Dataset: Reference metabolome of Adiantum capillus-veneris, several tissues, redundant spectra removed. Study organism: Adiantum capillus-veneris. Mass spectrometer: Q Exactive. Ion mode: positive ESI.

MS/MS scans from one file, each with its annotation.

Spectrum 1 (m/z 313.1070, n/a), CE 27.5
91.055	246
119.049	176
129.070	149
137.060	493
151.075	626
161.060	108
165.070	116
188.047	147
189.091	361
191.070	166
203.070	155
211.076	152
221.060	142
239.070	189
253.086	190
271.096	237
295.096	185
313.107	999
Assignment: The ion is C18H17O5+.

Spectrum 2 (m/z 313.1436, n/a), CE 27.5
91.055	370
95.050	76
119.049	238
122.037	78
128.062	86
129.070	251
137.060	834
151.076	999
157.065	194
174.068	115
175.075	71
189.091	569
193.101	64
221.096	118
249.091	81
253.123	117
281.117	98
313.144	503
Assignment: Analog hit: 1-(4-hydroxy-3-methoxyphenyl)-6-methoxy-2,3-dimethyl-3,4-dihydro-1H-naphthalene-2,7-diol | COc1cc(C2c3cc(O)c(OC)cc3CC(C)C2(C)O)ccc1O | [M+H-H2O]+ | delta -14.0157 | -CH2. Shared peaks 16, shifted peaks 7. Ion formula C19H21O4+. The link is tentative.

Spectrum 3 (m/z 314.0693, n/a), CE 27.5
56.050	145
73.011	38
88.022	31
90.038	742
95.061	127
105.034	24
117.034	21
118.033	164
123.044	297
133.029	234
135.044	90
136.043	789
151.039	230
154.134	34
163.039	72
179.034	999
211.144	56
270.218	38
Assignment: Ion C13H16NO6S+, likely [M+H]+ of C13H15NO6S; structure open. Class: Carboxylic acids and derivatives.

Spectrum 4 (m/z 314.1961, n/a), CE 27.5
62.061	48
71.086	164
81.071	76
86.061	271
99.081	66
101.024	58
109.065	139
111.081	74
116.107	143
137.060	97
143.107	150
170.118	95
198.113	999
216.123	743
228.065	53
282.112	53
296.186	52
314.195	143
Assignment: The ion is C16H28NO5+.

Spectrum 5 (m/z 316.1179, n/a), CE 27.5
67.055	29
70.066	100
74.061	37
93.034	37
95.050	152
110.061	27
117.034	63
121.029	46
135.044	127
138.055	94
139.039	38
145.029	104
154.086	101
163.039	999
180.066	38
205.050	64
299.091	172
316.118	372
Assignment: The ion is C17H18NO5+.

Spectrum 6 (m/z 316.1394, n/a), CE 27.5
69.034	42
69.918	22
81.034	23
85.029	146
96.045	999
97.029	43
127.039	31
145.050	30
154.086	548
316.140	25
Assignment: The ion is C14H22NO7+.

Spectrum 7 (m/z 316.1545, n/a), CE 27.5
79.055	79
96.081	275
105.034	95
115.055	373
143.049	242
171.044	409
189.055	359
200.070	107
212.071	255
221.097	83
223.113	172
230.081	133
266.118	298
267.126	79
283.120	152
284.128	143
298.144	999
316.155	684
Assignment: Ion C18H22NO4+, likely [M+H]+ of C18H21NO4; structure open.

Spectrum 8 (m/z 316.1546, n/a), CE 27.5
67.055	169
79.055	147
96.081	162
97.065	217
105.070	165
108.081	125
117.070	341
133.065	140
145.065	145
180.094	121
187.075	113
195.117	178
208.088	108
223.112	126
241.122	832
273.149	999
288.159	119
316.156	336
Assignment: Ion C18H22NO4+, likely [M+H]+ of C18H21NO4; structure open.

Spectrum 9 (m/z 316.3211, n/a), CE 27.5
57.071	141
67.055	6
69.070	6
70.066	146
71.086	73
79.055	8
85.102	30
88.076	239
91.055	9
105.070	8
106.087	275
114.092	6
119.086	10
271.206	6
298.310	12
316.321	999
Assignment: The ion is C19H42NO2+.

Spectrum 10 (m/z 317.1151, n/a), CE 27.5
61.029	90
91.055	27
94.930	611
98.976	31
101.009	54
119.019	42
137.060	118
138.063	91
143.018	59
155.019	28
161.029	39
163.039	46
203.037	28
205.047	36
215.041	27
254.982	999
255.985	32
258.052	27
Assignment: Not annotated.

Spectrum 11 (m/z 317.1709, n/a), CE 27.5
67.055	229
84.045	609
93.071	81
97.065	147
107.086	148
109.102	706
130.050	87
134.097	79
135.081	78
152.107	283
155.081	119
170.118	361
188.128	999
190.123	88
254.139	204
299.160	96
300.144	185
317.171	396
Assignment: Ion C14H25N2O6+, likely [M+H]+ of C14H24N2O6; structure open. Class: Carboxylic acids and derivatives.

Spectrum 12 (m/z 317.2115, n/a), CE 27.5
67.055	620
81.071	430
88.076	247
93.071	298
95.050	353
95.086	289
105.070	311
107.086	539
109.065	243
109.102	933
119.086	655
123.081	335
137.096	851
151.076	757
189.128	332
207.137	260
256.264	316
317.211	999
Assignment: Formula only (level 4): ion C20H29O3+; adduct uncertain.

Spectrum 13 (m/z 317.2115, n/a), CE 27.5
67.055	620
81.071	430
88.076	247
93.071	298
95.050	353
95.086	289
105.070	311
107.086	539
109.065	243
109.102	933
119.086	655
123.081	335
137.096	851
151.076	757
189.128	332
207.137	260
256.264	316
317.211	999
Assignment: The ion is best explained as C20H29O3+.

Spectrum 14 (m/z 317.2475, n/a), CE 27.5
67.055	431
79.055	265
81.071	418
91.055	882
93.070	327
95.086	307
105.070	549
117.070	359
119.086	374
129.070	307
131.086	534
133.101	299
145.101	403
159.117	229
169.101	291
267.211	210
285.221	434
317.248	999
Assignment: The ion is C21H33O2+.

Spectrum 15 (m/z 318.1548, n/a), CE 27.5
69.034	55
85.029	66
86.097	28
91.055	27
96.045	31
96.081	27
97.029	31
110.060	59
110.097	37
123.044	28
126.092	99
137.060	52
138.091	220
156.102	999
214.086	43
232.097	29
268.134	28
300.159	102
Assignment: Ion C14H24NO7+, likely [M+H]+ of C14H23NO7; structure open.

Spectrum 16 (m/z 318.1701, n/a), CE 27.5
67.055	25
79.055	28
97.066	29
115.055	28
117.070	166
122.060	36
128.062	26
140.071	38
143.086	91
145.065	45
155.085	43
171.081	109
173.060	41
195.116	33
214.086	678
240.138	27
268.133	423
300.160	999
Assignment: The ion is C18H24NO4+.

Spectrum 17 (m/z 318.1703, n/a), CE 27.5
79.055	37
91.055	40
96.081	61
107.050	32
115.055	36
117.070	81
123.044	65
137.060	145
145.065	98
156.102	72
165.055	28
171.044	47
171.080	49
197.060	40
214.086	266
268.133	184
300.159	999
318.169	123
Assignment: The ion is C18H24NO4+. Class: Benzene and substituted derivatives.

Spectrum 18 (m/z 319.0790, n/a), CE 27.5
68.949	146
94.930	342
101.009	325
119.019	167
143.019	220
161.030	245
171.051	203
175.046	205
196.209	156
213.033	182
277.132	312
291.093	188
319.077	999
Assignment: Not annotated.

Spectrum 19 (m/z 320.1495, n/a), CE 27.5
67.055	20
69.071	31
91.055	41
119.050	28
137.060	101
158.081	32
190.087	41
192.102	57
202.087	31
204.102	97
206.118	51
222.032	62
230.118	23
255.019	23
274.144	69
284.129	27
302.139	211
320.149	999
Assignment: Ion C17H22NO5+, likely [M+H]+ of C17H21NO5; structure open.

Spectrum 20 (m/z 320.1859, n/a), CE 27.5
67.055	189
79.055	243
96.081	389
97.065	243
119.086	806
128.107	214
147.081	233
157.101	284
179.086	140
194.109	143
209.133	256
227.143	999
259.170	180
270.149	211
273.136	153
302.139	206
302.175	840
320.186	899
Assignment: The ion is C18H26NO4+.

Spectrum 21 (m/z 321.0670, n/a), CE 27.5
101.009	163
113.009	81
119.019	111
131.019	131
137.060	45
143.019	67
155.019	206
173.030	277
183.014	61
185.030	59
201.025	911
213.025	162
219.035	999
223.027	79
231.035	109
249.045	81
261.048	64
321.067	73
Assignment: Unassigned.

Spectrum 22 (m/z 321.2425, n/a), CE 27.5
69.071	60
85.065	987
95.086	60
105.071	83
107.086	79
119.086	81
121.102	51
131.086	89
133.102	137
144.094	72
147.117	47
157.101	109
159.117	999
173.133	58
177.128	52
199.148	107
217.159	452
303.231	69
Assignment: The ion is C20H33O3+.

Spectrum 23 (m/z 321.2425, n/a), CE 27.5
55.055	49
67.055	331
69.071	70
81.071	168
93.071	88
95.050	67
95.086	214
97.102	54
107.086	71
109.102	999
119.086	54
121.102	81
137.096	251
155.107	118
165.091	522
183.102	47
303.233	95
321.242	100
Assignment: The ion is C20H33O3+.

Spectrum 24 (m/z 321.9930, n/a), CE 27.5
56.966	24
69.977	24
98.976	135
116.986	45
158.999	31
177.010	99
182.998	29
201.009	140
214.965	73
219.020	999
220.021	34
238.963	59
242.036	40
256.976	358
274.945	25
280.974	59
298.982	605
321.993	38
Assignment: Not annotated.

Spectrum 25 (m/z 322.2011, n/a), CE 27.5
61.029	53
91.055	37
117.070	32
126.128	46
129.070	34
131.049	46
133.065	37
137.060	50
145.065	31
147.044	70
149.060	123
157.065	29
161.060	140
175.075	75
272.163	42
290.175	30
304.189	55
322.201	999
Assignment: Ion C18H28NO4+, likely [M+H]+ of C18H27NO4; structure open.

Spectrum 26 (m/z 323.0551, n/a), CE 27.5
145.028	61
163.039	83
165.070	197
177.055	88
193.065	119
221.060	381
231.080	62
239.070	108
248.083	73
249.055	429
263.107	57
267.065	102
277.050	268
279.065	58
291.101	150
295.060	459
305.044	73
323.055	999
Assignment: The ion is C18H11O6+.

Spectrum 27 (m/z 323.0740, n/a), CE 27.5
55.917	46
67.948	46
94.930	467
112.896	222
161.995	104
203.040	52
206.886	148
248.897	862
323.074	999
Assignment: Not annotated.

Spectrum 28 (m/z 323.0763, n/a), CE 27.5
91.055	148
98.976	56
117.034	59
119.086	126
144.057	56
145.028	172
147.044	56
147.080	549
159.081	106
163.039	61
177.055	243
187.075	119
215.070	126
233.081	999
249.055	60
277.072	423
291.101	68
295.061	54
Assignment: Ion C15H15O8+, likely [M+H]+ of C15H14O8; structure open.

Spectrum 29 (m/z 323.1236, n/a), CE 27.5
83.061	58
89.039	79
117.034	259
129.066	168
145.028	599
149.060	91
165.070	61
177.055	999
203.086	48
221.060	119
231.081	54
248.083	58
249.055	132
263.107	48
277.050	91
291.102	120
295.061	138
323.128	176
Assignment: Ion C15H19N2O6+, likely [M+H]+ of C15H18N2O6; structure open.
